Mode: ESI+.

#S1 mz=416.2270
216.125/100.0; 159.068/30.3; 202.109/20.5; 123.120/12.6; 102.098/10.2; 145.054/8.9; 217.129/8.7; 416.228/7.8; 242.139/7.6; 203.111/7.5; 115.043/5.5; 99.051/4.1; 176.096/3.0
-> Likely formula C20H33NO8 ([M+H]+, ion C20H34NO8+). RT = 2.8 min.
Fragment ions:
416.228 precursor
242.139 C12H20NO4+ (C8H14O4 lost)
216.125 C10H18NO4+
202.109 C9H16NO4+
159.068 C10H9NO+•
Structure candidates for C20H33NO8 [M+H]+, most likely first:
17% COC(=O)CCC(=O)OCCN1C(C)(C)CC(OC(=O)CCC(=O)O)CC1(C)C (in silico)
83% something else

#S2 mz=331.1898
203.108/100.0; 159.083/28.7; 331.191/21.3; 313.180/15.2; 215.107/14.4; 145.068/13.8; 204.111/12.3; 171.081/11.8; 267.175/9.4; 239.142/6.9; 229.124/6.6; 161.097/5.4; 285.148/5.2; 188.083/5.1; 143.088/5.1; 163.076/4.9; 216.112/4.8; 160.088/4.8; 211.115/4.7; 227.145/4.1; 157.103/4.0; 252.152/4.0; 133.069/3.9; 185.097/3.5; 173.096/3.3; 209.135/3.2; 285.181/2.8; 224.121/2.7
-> Ion formula C20H27O4+; adduct and structure open. Likely class: Prenol lipids. RT = 4.6 min.
Fragment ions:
331.191 precursor
313.180 C20H25O3+ (H2O lost)
285.148 C18H21O3+ (C2H6O lost)
267.175 C19H23O+ (CH2O2 + H2O lost)
229.124 C15H17O2+ (C5H10O2 lost)
227.145 C16H19O+ (C4H8O3 lost)
215.107 C14H15O2+ (C6H12O2 lost)
211.115 C15H15O+ (C5H12O3 lost)
203.108 C13H15O2+ (C7H12O2 lost)
171.081 C12H11O+ (C8H16O3 lost)
163.076 C10H11O2+ (C10H16O2 lost)
161.097 C11H13O+ (C9H14O3 lost)
159.083 C11H11O+ (C9H16O3 lost)

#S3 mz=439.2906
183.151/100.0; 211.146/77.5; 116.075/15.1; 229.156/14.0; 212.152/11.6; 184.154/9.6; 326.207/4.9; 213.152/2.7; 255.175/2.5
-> Likely formula C22H38N4O5 ([M+H]+, ion C22H39N4O5+). Likely class: Polypeptides. RT = 3.3 min.
Fragment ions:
326.207 C16H28N3O4+ (C6H11NO lost)
229.156 C11H21N2O3+
211.146 C11H19N2O2+
183.151 C10H19N2O+
Structure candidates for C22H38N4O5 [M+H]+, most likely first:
7% CC(C)CC(N)C(=O)N1CCCC1C(=O)NC(CC(C)C)C(=O)N1CCCC1C(=O)O (in silico)
4% CCC(C)C(N)C(=O)N1CCCC1C(=O)NC(CC(C)C)C(=O)N1CCCC1C(=O)O (in silico)
3% CCC(C)C(NC(=O)C1CCCN1C(=O)C(N)CC(C)C)C(=O)N1CCCC1C(=O)O (in silico)
86% something else

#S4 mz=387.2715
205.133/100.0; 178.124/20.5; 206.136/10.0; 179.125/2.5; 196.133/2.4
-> Ion formula C20H36N4NaO2+; adduct and structure open. RT = 3.5 min.
Fragment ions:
205.133 C10H18N2NaO+ (C10H18N2O lost)
178.124 C11H16NO+

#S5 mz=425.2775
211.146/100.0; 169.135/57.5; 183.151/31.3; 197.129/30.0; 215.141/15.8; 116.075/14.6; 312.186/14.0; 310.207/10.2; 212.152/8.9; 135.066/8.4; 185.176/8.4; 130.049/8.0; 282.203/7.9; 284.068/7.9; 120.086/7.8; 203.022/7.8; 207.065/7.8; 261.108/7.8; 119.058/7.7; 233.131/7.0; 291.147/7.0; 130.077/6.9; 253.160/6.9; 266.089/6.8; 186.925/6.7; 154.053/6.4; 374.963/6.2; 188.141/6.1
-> No annotation. RT = 3.0 min

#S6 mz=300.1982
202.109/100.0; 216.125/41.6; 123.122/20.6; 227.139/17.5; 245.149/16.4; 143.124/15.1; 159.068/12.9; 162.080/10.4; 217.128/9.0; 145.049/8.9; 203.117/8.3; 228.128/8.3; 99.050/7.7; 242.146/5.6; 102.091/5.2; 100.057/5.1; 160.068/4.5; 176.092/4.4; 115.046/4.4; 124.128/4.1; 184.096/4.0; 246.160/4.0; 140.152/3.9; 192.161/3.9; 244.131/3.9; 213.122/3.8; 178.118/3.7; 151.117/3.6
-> No confident match or formula. RT = 2.8 min

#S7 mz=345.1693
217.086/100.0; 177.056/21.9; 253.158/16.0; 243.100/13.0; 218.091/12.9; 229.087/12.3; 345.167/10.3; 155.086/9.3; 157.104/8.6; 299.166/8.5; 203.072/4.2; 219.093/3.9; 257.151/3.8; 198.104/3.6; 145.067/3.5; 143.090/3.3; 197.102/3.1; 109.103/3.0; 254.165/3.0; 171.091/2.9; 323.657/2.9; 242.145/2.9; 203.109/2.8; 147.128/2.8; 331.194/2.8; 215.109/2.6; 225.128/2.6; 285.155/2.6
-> Likely formula C20H24O5 ([M+H]+, ion C20H25O5+). Likely class: Prenol lipids. RT = 4.5 min.
Fragment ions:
299.166 C19H23O3+ (CH2O2 lost)
253.158 C18H21O+ (C2H4O4 lost)
229.087 C14H13O3+ (C6H12O2 lost)
217.086 C13H13O3+ (C7H12O2 lost)
203.072 C12H11O3+ (C8H14O2 lost)
177.056 C10H9O3+ (C10H16O2 lost)
155.086 C12H11+ (C8H14O5 lost)
Structure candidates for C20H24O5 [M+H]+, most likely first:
19% CC(C(=O)O)c1ccc2c(c1)C(=O)CC1C(C)(C(=O)O)CCCC21C (in silico)
5% CC1(C(=O)O)CCCC2(C)C3=C(CCC12)C(=O)C1=C(CC3)C(=O)OC1
76% something else

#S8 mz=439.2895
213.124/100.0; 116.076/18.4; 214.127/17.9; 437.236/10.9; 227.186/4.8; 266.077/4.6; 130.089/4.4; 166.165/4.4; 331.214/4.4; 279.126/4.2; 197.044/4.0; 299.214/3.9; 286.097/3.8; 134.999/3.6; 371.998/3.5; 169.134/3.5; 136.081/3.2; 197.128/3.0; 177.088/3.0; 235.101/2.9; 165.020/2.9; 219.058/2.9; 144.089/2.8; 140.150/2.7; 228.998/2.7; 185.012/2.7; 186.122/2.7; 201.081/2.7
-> Likely formula C22H38N4O5 ([M+H]+, ion C22H39N4O5+). Likely class: Polypeptides. RT = 2.9 min.
Fragment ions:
213.124 C10H17N2O3+
Structure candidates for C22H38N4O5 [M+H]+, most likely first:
15% CCC(C)C(N)C(=O)NC(CC(C)C)C(=O)N1CCCC1C(=O)N1CCCC1C(=O)O
6% CCC(C)C(NC(=O)C(N)CC(C)C)C(=O)N1CCCC1C(=O)N1CCCC1C(=O)O (in silico)
5% CC(C)CC(N)C(=O)NC(CC(C)C)C(=O)N1CCCC1C(=O)N1CCCC1C(=O)O (in silico)
4% CCC(C)C(N)C(=O)NC(C(=O)N1CCCC1C(=O)N1CCCC1C(=O)O)C(C)CC (in silico)
70% something else

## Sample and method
Instrument: impact
Run type: blank
Project: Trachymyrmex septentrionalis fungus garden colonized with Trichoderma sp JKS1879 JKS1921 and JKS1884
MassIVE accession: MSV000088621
